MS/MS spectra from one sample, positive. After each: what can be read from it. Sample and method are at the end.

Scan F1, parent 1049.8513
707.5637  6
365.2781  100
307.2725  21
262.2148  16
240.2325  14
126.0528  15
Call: No confident match or formula. Observed at 9.3 min.

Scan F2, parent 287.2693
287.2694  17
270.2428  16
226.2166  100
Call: Likely formula C16H34N2O2 ([M+H]+, ion C16H35N2O2+). (p = 0.99). Observed at 9.1 min.
Peak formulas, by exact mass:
- 287.2694 = C16H35N2O2+ (precursor)
- 270.2428 = C16H32NO2+ (NH3 lost)
- 226.2166 = C14H28NO+ (C2H7NO lost)
Chance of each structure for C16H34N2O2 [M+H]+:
- N-[2-(2-hydroxyethylamino)ethyl]dodecanamide, CCCCCCCCCCCC(=O)NCCNCCO (0.23)
- something else (0.77)

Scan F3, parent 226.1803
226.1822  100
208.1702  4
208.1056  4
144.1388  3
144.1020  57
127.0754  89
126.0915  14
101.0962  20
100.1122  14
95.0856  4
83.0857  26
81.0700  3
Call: Likely formula C13H23NO2 ([M+H]+, ion C13H24NO2+). (p = 0.98). Observed at 9.0 min.
Peak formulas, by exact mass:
- 226.1822 = C13H24NO2+ (precursor)
- 208.1702 = C13H22NO+ (H2O lost)
- 144.1020 = C7H14NO2+ (C6H10 lost)
- 127.0754 = C7H11O2+ (C6H13N lost)
- 126.0915 = C7H12NO+ (C6H12O lost)
- 101.0962 = C6H13O+ (C7H11NO lost)
- 100.1122 = C6H14N+ (C7H10O2 lost)
- 95.0856 = C7H11+ (C6H13NO2 lost)
- 83.0857 = C6H11+ (C7H13NO2 lost)

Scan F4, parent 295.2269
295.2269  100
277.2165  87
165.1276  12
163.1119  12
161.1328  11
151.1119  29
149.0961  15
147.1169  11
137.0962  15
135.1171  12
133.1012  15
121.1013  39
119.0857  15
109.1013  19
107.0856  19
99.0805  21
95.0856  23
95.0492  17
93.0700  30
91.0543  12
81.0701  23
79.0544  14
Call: Likely formula C18H30O3 ([M+H]+, ion C18H31O3+). (p = 0.78). Observed at 8.9 min.
Peak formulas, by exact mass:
- 295.2269 = C18H31O3+ (precursor)
- 277.2165 = C18H29O2+ (H2O lost)
- 165.1276 = C11H17O+ (C7H14O2 lost)
- 163.1119 = C11H15O+ (C7H16O2 lost)
- 161.1328 = C12H17+ (C6H14O3 lost)
- 151.1119 = C10H15O+ (C8H16O2 lost)
- 149.0961 = C10H13O+ (C8H18O2 lost)
- 147.1169 = C11H15+ (C7H16O3 lost)
- 137.0962 = C9H13O+ (C9H18O2 lost)
- 135.1171 = C10H15+ (C8H16O3 lost)
- 133.1012 = C10H13+ (C8H18O3 lost)
- 121.1013 = C9H13+ (C9H18O3 lost)
- 119.0857 = C9H11+ (C9H20O3 lost)
- 109.1013 = C8H13+ (C10H18O3 lost)
- 107.0856 = C8H11+ (C10H20O3 lost)
- 99.0805 = C6H11O+ (C12H20O2 lost)
- 95.0856 = C7H11+
- 95.0492 = C6H7O+
- 93.0700 = C7H9+
- 91.0543 = C7H7+
- 81.0701 = C6H9+
- 79.0544 = C6H7+

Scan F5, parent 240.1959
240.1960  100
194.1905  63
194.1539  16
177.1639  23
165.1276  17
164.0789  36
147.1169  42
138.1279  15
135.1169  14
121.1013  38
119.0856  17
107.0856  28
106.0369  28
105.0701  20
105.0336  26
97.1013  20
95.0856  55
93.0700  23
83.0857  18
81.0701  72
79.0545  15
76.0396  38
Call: Ion formula C14H26NO2+; adduct and structure open. (p = 1.00). Observed at 8.9 min.
Peak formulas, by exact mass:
- 240.1960 = C14H26NO2+ (precursor)
- 194.1905 = C13H24N+ (CH2O2 lost)
- 194.1539 = C12H20NO+ (C2H6O lost)
- 177.1639 = C13H21+ (CH5NO2 lost)
- 165.1276 = C11H17O+ (C3H9NO lost)
- 147.1169 = C11H15+ (C3H11NO2 lost)
- 138.1279 = C9H16N+ (C5H10O2 lost)
- 135.1169 = C10H15+ (C4H11NO2 lost)
- 121.1013 = C9H13+ (C5H13NO2 lost)
- 119.0856 = C9H11+ (C5H15NO2 lost)
- 107.0856 = C8H11+ (C6H15NO2 lost)
- 105.0701 = C8H9+ (C6H17NO2 lost)
- 105.0336 = C7H5O+ (C7H21NO lost)
- 97.1013 = C7H13+ (C7H13NO2 lost)
- 95.0856 = C7H11+ (C7H15NO2 lost)
- 93.0700 = C7H9+ (C7H17NO2 lost)
- 83.0857 = C6H11+ (C8H15NO2 lost)
- 81.0701 = C6H9+ (C8H17NO2 lost)
- 79.0545 = C6H7+ (C8H19NO2 lost)
- 76.0396 = C2H6NO2+ (C12H20 lost)

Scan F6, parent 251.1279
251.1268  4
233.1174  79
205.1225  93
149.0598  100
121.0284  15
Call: Likely formula C14H18O4 ([M+H]+, ion C14H19O4+). Likely class: Organooxygen compounds. (p = 1.00). Observed at 9.0 min.
Peak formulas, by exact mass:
- 251.1268 = C14H19O4+ (precursor)
- 233.1174 = C14H17O3+ (H2O lost)
- 205.1225 = C13H17O2+ (CH2O2 lost)
- 149.0598 = C9H9O2+ (C5H10O2 lost)
- 121.0284 = C7H5O2+ (C7H14O2 lost)
Chance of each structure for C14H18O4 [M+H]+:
- 5-(4-ethoxyphenyl)-3-methyl-5-oxopentanoic acid, CCOc1ccc(C(=O)CC(C)CC(=O)O)cc1 (0.22)
- 6-(4-ethoxyphenyl)-6-oxohexanoic acid, CCOc1ccc(C(=O)CCCCC(=O)O)cc1 (0.17)
- something else (0.61)

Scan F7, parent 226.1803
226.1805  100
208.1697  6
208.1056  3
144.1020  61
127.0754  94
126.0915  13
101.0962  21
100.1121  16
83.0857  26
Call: Likely formula C13H23NO2 ([M+H]+, ion C13H24NO2+). (p = 0.98). Observed at 8.8 min.
Peak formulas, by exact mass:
- 226.1805 = C13H24NO2+ (precursor)
- 208.1697 = C13H22NO+ (H2O lost)
- 144.1020 = C7H14NO2+ (C6H10 lost)
- 127.0754 = C7H11O2+ (C6H13N lost)
- 126.0915 = C7H12NO+ (C6H12O lost)
- 101.0962 = C6H13O+ (C7H11NO lost)
- 100.1121 = C6H14N+ (C7H10O2 lost)
- 83.0857 = C6H11+ (C7H13NO2 lost)

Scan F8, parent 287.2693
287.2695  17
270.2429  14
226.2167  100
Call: Likely formula C16H34N2O2 ([M+H]+, ion C16H35N2O2+). (p = 0.99). Observed at 9.3 min.
Peak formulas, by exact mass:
- 287.2695 = C16H35N2O2+ (precursor)
- 270.2429 = C16H32NO2+ (NH3 lost)
- 226.2167 = C14H28NO+ (C2H7NO lost)
Chance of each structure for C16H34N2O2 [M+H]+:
- N-[2-(2-hydroxyethylamino)ethyl]dodecanamide, CCCCCCCCCCCC(=O)NCCNCCO (0.23)
- something else (0.77)

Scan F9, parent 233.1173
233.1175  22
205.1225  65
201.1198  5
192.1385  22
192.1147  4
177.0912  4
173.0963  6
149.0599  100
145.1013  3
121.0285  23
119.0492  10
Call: Ion formula C14H17O3+; adduct and structure open. Likely class: Organooxygen compounds. (p = 1.00). Observed at 9.0 min.
Peak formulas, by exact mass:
- 233.1175 = C14H17O3+ (precursor)
- 205.1225 = C13H17O2+ (CO lost)
- 173.0963 = C12H13O+ (C2H4O2 lost)
- 149.0599 = C9H9O2+ (C5H8O lost)
- 121.0285 = C7H5O2+ (C7H12O lost)
- 119.0492 = C8H7O+ (C6H10O2 lost)

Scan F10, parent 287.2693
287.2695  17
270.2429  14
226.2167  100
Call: Likely formula C16H34N2O2 ([M+H]+, ion C16H35N2O2+). (p = 0.99). Observed at 9.2 min.
Peak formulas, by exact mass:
- 287.2695 = C16H35N2O2+ (precursor)
- 270.2429 = C16H32NO2+ (NH3 lost)
- 226.2167 = C14H28NO+ (C2H7NO lost)
Chance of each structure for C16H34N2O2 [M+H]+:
- N-[2-(2-hydroxyethylamino)ethyl]dodecanamide, CCCCCCCCCCCC(=O)NCCNCCO (0.23)
- something else (0.77)

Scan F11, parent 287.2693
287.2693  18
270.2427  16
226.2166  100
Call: Likely formula C16H34N2O2 ([M+H]+, ion C16H35N2O2+). (p = 0.99). Observed at 9.0 min.
Peak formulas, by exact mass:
- 287.2693 = C16H35N2O2+ (precursor)
- 270.2427 = C16H32NO2+ (NH3 lost)
- 226.2166 = C14H28NO+ (C2H7NO lost)
Chance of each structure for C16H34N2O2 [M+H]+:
- N-[2-(2-hydroxyethylamino)ethyl]dodecanamide, CCCCCCCCCCCC(=O)NCCNCCO (0.23)
- something else (0.77)

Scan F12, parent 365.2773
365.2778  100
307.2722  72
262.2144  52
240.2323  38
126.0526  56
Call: [M+Na]+ of C19H38N2O3: Lauramidopropyl betaine, CCCCCCCCCCCC(=O)NCCC[N+](C)(C)CC(=O)[O-], or an isomer much like it. Likely class: Carboxylic acids and derivatives. (p = 0.94). Observed at 9.2 min.
Peak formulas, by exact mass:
- 365.2778 = C19H38N2NaO3+ (precursor)
- 307.2722 = C17H36N2NaO+ (C2H2O2 lost)
- 262.2144 = C15H29NNaO+ (C4H9NO2 lost)
- 240.2323 = C15H30NO+ (C4H8NNaO2 lost)
- 126.0526 = C4H9NNaO2+
Chance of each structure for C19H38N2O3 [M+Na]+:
- Lauramidopropyl betaine, CCCCCCCCCCCC(=O)NCCC[N+](C)(C)CC(=O)[O-] (0.94)
- something else (0.06)

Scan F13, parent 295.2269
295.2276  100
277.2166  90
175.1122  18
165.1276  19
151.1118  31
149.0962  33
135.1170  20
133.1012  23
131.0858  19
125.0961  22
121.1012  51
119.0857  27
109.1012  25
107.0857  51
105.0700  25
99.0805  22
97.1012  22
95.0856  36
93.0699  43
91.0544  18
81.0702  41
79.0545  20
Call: Ion formula C18H31O3+; adduct and structure open. (p = 1.00). Observed at 9.2 min.
Peak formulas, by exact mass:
- 295.2276 = C18H31O3+ (precursor)
- 277.2166 = C18H29O2+ (H2O lost)
- 165.1276 = C11H17O+ (C7H14O2 lost)
- 151.1118 = C10H15O+ (C8H16O2 lost)
- 149.0962 = C10H13O+ (C8H18O2 lost)
- 135.1170 = C10H15+ (C8H16O3 lost)
- 133.1012 = C10H13+ (C8H18O3 lost)
- 131.0858 = C10H11+ (C8H20O3 lost)
- 125.0961 = C8H13O+ (C10H18O2 lost)
- 121.1012 = C9H13+ (C9H18O3 lost)
- 119.0857 = C9H11+ (C9H20O3 lost)
- 109.1012 = C8H13+ (C10H18O3 lost)
- 107.0857 = C8H11+ (C10H20O3 lost)
- 105.0700 = C8H9+ (C10H22O3 lost)
- 99.0805 = C6H11O+ (C12H20O2 lost)
- 97.1012 = C7H13+ (C11H18O3 lost)
- 95.0856 = C7H11+
- 93.0699 = C7H9+
- 91.0544 = C7H7+
- 81.0702 = C6H9+
- 79.0545 = C6H7+

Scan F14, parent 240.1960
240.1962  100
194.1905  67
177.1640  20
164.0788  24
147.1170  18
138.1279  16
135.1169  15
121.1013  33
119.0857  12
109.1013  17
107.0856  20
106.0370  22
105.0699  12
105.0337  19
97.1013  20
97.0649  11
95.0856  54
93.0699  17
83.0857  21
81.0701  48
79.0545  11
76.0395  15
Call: Ion formula C14H26NO2+; adduct and structure open. (p = 1.00). Observed at 9.1 min.
Peak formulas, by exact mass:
- 240.1962 = C14H26NO2+ (precursor)
- 194.1905 = C13H24N+ (CH2O2 lost)
- 177.1640 = C13H21+ (CH5NO2 lost)
- 147.1170 = C11H15+ (C3H11NO2 lost)
- 138.1279 = C9H16N+ (C5H10O2 lost)
- 135.1169 = C10H15+ (C4H11NO2 lost)
- 121.1013 = C9H13+ (C5H13NO2 lost)
- 119.0857 = C9H11+ (C5H15NO2 lost)
- 109.1013 = C8H13+ (C6H13NO2 lost)
- 107.0856 = C8H11+ (C6H15NO2 lost)
- 105.0699 = C8H9+ (C6H17NO2 lost)
- 105.0337 = C7H5O+ (C7H21NO lost)
- 97.1013 = C7H13+ (C7H13NO2 lost)
- 97.0649 = C6H9O+ (C8H17NO lost)
- 95.0856 = C7H11+ (C7H15NO2 lost)
- 93.0699 = C7H9+ (C7H17NO2 lost)
- 83.0857 = C6H11+ (C8H15NO2 lost)
- 81.0701 = C6H9+ (C8H17NO2 lost)
- 79.0545 = C6H7+ (C8H19NO2 lost)
- 76.0395 = C2H6NO2+ (C12H20 lost)
Chance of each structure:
- 14-amino-14-oxotetradecanoic acid, NC(=O)CCCCCCCCCCCCC(=O)O as [M+H-H2O]+ (in silico) (0.11)
- azacyclopentadecane-2,15-dione, O=C1CCCCCCCCCCCCC(=O)N1 as [M+H]+ (0.09)
- 13-cyanotridecanoic acid, N#CCCCCCCCCCCCCC(=O)O as [M+H]+ (0.05)
- something else (0.75)

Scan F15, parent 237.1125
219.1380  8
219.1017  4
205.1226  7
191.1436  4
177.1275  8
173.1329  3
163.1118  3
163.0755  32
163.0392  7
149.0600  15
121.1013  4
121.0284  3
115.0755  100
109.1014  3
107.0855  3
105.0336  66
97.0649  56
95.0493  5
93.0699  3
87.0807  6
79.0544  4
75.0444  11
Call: Likely formula C13H16O4 ([M+H]+, ion C13H17O4+). Likely class: Benzene and substituted derivatives. (p = 0.94). Observed at 9.2 min.
Peak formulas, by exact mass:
- 219.1017 = C13H15O3+ (H2O lost)
- 163.0755 = C10H11O2+ (C3H6O2 lost)
- 163.0392 = C9H7O3+ (C4H10O lost)
- 149.0600 = C9H9O2+ (C4H8O2 lost)
- 115.0755 = C6H11O2+ (C7H6O2 lost)
- 105.0336 = C7H5O+ (C6H12O3 lost)
- 97.0649 = C6H9O+ (C7H8O3 lost)
- 95.0493 = C6H7O+ (C7H10O3 lost)
- 87.0807 = C5H11O+ (C8H6O3 lost)
- 79.0544 = C6H7+ (C7H10O4 lost)
- 75.0444 = C3H7O2+ (C10H10O2 lost)

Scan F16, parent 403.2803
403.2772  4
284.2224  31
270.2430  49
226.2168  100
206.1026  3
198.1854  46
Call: Likely formula C20H38N2O6 ([M+H]+, ion C20H39N2O6+). (p = 0.85). Observed at 9.2 min.
Peak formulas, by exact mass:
- 403.2772 = C20H39N2O6+ (precursor)
- 284.2224 = C16H30NO3+ (C4H9NO3 lost)
- 270.2430 = C16H32NO2+ (C4H7NO4 lost)
- 226.2168 = C14H28NO+ (C6H11NO5 lost)
- 198.1854 = C12H24NO+
Chance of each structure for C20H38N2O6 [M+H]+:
- CCCCCCCCCCCC(=O)N(CCO)CCN(CC(=O)O)CC(=O)O (0.28)
- CCCCCCCCCCCC(=O)NCCN(CCOCC(=O)O)CC(=O)O (0.08)
- something else (0.64)

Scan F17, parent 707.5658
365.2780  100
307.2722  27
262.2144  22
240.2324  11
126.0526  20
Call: Ion formula C38H76N4NaO6+; adduct and structure open. Likely class: Carboxylic acids and derivatives. (p = 0.98). Observed at 9.3 min.
Peak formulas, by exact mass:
- 365.2780 = C19H38N2NaO3+
- 307.2722 = C17H36N2NaO+
- 262.2144 = C15H29NNaO+
- 240.2324 = C15H30NO+
- 126.0526 = C4H9NNaO2+

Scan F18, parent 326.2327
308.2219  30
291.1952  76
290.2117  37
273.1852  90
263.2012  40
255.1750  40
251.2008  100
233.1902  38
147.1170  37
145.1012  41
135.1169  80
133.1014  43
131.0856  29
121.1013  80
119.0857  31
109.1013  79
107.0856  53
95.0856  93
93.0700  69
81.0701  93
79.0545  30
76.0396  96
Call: Ion formula C18H32NO4+; adduct and structure open. Likely class: Carboxylic acids and derivatives. (p = 0.99). Observed at 8.9 min.
Peak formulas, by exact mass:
- 308.2219 = C18H30NO3+ (H2O lost)
- 291.1952 = C18H27O3+ (H2O + NH3 lost)
- 290.2117 = C18H28NO2+ (2 H2O lost)
- 273.1852 = C18H25O2+ (2 H2O + NH3 lost)
- 263.2012 = C17H27O2+ (CH5NO2 lost)
- 255.1750 = C18H23O+ (H9NO3 lost)
- 251.2008 = C16H27O2+ (C2H5NO2 lost)
- 233.1902 = C16H25O+ (C2H7NO3 lost)
- 147.1170 = C11H15+ (C7H17NO4 lost)
- 145.1012 = C11H13+ (C7H19NO4 lost)
- 135.1169 = C10H15+ (C8H17NO4 lost)
- 133.1014 = C10H13+ (C8H19NO4 lost)
- 131.0856 = C10H11+ (C8H21NO4 lost)
- 121.1013 = C9H13+
- 119.0857 = C9H11+
- 109.1013 = C8H13+
- 107.0856 = C8H11+
- 95.0856 = C7H11+
- 93.0700 = C7H9+
- 81.0701 = C6H9+
- 79.0545 = C6H7+
- 76.0396 = C2H6NO2+

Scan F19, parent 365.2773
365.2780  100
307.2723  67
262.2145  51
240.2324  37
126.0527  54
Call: [M+Na]+ of C19H38N2O3: Lauramidopropyl betaine, CCCCCCCCCCCC(=O)NCCC[N+](C)(C)CC(=O)[O-], or an isomer much like it. Likely class: Carboxylic acids and derivatives. (p = 0.94). Observed at 9.3 min.
Peak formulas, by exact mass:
- 365.2780 = C19H38N2NaO3+ (precursor)
- 307.2723 = C17H36N2NaO+ (C2H2O2 lost)
- 262.2145 = C15H29NNaO+ (C4H9NO2 lost)
- 240.2324 = C15H30NO+ (C4H8NNaO2 lost)
- 126.0527 = C4H9NNaO2+
Chance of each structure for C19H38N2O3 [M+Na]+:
- Lauramidopropyl betaine, CCCCCCCCCCCC(=O)NCCC[N+](C)(C)CC(=O)[O-] (0.94)
- something else (0.06)

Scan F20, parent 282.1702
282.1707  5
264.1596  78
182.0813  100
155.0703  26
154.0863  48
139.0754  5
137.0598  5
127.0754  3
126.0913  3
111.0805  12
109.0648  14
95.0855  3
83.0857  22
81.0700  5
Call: Likely formula C15H23NO4 ([M+H]+, ion C15H24NO4+). (p = 0.93). Observed at 9.4 min.
Peak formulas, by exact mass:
- 282.1707 = C15H24NO4+ (precursor)
- 264.1596 = C15H22NO3+ (H2O lost)
- 182.0813 = C9H12NO3+ (C6H12O lost)
- 155.0703 = C8H11O3+ (C7H13NO lost)
- 154.0863 = C8H12NO2+ (C7H12O2 lost)
- 139.0754 = C8H11O2+ (C7H13NO2 lost)
- 137.0598 = C8H9O2+ (C7H15NO2 lost)
- 111.0805 = C7H11O+ (C8H13NO3 lost)
- 109.0648 = C7H9O+ (C8H15NO3 lost)
- 83.0857 = C6H11+ (C9H13NO4 lost)
- 81.0700 = C6H9+

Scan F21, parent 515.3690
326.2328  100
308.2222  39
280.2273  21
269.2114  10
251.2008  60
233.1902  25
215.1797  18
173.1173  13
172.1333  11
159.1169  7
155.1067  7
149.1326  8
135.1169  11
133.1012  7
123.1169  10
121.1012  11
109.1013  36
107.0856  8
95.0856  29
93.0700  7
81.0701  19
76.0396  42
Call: Likely formula C27H47NO7 ([M+NH4]+, ion C27H51N2O7+). Likely class: Carboxylic acids and derivatives. (p = 0.87). Observed at 8.9 min.
Peak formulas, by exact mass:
- 326.2328 = C18H32NO4+ (C9H19NO3 lost)
- 308.2222 = C18H30NO3+
- 280.2273 = C17H30NO2+
- 269.2114 = C16H29O3+
- 251.2008 = C16H27O2+
- 233.1902 = C16H25O+
- 215.1797 = C16H23+
- 173.1173 = C9H17O3+
- 172.1333 = C9H18NO2+
- 159.1169 = C12H15+
- 155.1067 = C9H15O2+
- 149.1326 = C11H17+
- 135.1169 = C10H15+
- 133.1012 = C10H13+
- 123.1169 = C9H15+
- 121.1012 = C9H13+
- 109.1013 = C8H13+
- 107.0856 = C8H11+
- 95.0856 = C7H11+
- 93.0700 = C7H9+
- 81.0701 = C6H9+
- 76.0396 = C2H6NO2+

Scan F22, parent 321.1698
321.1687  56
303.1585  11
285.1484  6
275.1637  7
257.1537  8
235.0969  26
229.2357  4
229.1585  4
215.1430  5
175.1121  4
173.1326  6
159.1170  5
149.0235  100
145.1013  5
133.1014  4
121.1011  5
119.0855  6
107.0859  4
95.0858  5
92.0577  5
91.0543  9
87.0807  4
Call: Ion formula C18H25O5+; adduct and structure open. (p = 0.97). Observed at 8.9 min.
Peak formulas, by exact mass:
- 321.1687 = C18H25O5+ (precursor)
- 303.1585 = C18H23O4+ (H2O lost)
- 285.1484 = C18H21O3+ (2 H2O lost)
- 275.1637 = C17H23O3+ (CH2O2 lost)
- 257.1537 = C17H21O2+ (CH2O2 + H2O lost)
- 235.0969 = C13H15O4+ (C5H10O lost)
- 229.1585 = C16H21O+ (C2H4O4 lost)
- 215.1430 = C15H19O+ (C3H6O4 lost)
- 175.1121 = C12H15O+ (C6H10O4 lost)
- 173.1326 = C13H17+ (C5H8O5 lost)
- 159.1170 = C12H15+ (C6H10O5 lost)
- 149.0235 = C8H5O3+ (C10H20O2 lost)
- 145.1013 = C11H13+ (C7H12O5 lost)
- 133.1014 = C10H13+ (C8H12O5 lost)
- 121.1011 = C9H13+
- 119.0855 = C9H11+
- 107.0859 = C8H11+
- 95.0858 = C7H11+
- 91.0543 = C7H7+
- 87.0807 = C5H11O+

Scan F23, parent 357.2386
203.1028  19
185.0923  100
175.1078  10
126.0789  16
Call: Likely formula C18H32N2O5 ([M+H]+, ion C18H33N2O5+). Likely class: Carboxylic acids and derivatives. (p = 0.73). Observed at 9.2 min.
Peak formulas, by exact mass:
- 203.1028 = C8H15N2O4+ (C10H18O lost)
- 185.0923 = C8H13N2O3+ (C10H20O2 lost)
- 175.1078 = C7H15N2O3+ (C11H18O2 lost)

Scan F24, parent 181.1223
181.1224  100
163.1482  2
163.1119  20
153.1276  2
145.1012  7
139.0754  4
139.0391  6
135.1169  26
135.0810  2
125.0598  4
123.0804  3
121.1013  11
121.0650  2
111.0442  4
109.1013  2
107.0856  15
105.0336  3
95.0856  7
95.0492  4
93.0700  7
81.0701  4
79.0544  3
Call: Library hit: Dihydroactinidiolide; C11H16O2; [M+H]+; CC1(C)CCCC2(C)OC(=O)C=C12. Isomers are not excluded. Compound class: Organoheterocyclic compounds > Benzofurans. Observed at 9.1 min.
Peak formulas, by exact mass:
- 181.1224 = C11H17O2+ (precursor)
- 163.1119 = C11H15O+ (H2O lost)
- 153.1276 = C10H17O+ (CO lost)
- 145.1012 = C11H13+ (2 H2O lost)
- 139.0754 = C8H11O2+ (C3H6 lost)
- 135.1169 = C10H15+ (CH2O2 lost)
- 125.0598 = C7H9O2+ (C4H8 lost)
- 123.0804 = C8H11O+ (C3H6O lost)
- 121.1013 = C9H13+ (C2H4O2 lost)
- 121.0650 = C8H9O+ (C3H8O lost)
- 111.0442 = C6H7O2+ (C5H10 lost)
- 109.1013 = C8H13+ (C3H4O2 lost)
- 107.0856 = C8H11+ (C3H6O2 lost)
- 95.0856 = C7H11+ (C4H6O2 lost)
- 93.0700 = C7H9+ (C4H8O2 lost)
- 81.0701 = C6H9+ (C5H8O2 lost)
- 79.0544 = C6H7+ (C5H10O2 lost)

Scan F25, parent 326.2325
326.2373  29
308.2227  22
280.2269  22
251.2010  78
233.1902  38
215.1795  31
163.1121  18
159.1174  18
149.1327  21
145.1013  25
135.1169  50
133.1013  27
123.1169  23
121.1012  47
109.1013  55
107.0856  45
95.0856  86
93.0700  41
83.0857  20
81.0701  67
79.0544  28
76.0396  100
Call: Ion formula C18H32NO4+; adduct and structure open. Likely class: Carboxylic acids and derivatives. (p = 0.99). Observed at 9.1 min.
Peak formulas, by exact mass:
- 308.2227 = C18H30NO3+ (H2O lost)
- 280.2269 = C17H30NO2+ (CH2O2 lost)
- 251.2010 = C16H27O2+ (C2H5NO2 lost)
- 233.1902 = C16H25O+ (C2H7NO3 lost)
- 215.1795 = C16H23+ (C2H9NO4 lost)
- 163.1121 = C11H15O+ (C7H17NO3 lost)
- 159.1174 = C12H15+ (C6H17NO4 lost)
- 149.1327 = C11H17+ (C7H15NO4 lost)
- 145.1013 = C11H13+ (C7H19NO4 lost)
- 135.1169 = C10H15+ (C8H17NO4 lost)
- 133.1013 = C10H13+ (C8H19NO4 lost)
- 123.1169 = C9H15+
- 121.1012 = C9H13+
- 109.1013 = C8H13+
- 107.0856 = C8H11+
- 95.0856 = C7H11+
- 93.0700 = C7H9+
- 83.0857 = C6H11+
- 81.0701 = C6H9+
- 79.0544 = C6H7+
- 76.0396 = C2H6NO2+

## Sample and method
Source given for the study: environmental samples
Acquired on: Q Exactive
Method: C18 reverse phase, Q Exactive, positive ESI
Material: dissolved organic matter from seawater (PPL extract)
Extract: solid phase extraction (PPL), methanol
Dataset: Lab ETNP 2017 and 2018
Repository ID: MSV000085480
